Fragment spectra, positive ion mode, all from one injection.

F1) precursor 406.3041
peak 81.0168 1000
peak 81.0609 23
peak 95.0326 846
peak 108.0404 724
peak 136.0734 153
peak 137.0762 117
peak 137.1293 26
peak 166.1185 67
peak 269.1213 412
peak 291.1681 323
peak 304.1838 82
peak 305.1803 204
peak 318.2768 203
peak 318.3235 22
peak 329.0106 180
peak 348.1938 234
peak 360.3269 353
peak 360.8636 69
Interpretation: No confident match or formula. It comes off at 1020 s.

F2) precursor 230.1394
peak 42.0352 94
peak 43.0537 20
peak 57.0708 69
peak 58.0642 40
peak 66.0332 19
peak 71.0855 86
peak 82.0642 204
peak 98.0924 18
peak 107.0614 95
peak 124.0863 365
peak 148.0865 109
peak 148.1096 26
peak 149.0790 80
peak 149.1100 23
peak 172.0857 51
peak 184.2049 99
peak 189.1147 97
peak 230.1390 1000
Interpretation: Ion formula C12H16N5+; adduct and structure open. Likely class: Diazines. Estimated probability 0.94. It comes off at 1027 s.

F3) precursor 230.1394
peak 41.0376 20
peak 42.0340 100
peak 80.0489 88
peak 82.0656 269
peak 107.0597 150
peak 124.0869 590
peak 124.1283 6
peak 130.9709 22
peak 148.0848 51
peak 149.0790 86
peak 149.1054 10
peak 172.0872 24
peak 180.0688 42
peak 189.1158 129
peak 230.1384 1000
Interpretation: Assigned ions: 172.0872 C10H10N3+, 124.0869 C6H10N3+, 107.0597 C6H7N2+, 82.0656 C5H8N+, 80.0489 C5H6N+, 42.0340 C2H4N+. Ion formula C12H16N5+; adduct and structure open. Likely class: Diazines. Estimated probability 0.94. It comes off at 1028 s.

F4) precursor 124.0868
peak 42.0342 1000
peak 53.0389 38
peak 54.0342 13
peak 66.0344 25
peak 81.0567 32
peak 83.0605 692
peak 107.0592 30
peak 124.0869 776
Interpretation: Ion formula C6H10N3+; adduct and structure open. May be an in-source fragment. Estimated probability 1.00. It comes off at 1030 s.

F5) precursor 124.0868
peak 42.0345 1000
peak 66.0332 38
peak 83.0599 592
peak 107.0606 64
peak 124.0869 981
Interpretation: Fragment formulas: 107.0606 C6H7N2+, 83.0599 C4H7N2+, 42.0345 C2H4N+. Ion formula C6H10N3+; adduct and structure open. Estimated probability 0.98. It comes off at 1033 s.

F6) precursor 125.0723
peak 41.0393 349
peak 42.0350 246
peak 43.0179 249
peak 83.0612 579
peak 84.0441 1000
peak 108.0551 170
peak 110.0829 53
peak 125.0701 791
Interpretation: Peaks explained: 84.0441 C4H6NO+, 83.0612 C4H7N2+, 41.0393 C3H5+. Ion formula C6H9N2O+; adduct and structure open. Estimated probability 0.91. It comes off at 1034 s.

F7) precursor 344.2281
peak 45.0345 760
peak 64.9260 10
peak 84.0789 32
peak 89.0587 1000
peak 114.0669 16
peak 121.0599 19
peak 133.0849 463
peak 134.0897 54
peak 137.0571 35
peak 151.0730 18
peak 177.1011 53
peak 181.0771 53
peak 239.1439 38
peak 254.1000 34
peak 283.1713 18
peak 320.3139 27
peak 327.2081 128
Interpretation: Not annotated. It comes off at 1041 s.

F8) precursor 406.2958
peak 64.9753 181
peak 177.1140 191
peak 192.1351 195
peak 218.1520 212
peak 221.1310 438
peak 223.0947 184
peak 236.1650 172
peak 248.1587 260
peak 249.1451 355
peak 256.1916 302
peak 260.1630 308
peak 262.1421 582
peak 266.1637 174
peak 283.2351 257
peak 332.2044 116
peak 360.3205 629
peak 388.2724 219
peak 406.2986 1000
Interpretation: Unassigned. It comes off at 1053 s.

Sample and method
Organism or sample type: Homo sapiens
Mass spectrometer: 6545 Q-TOF LC/MS
Dose: 2 uL injection
Project: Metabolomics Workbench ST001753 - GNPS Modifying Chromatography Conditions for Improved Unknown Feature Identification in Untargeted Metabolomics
Keywords: GNPS
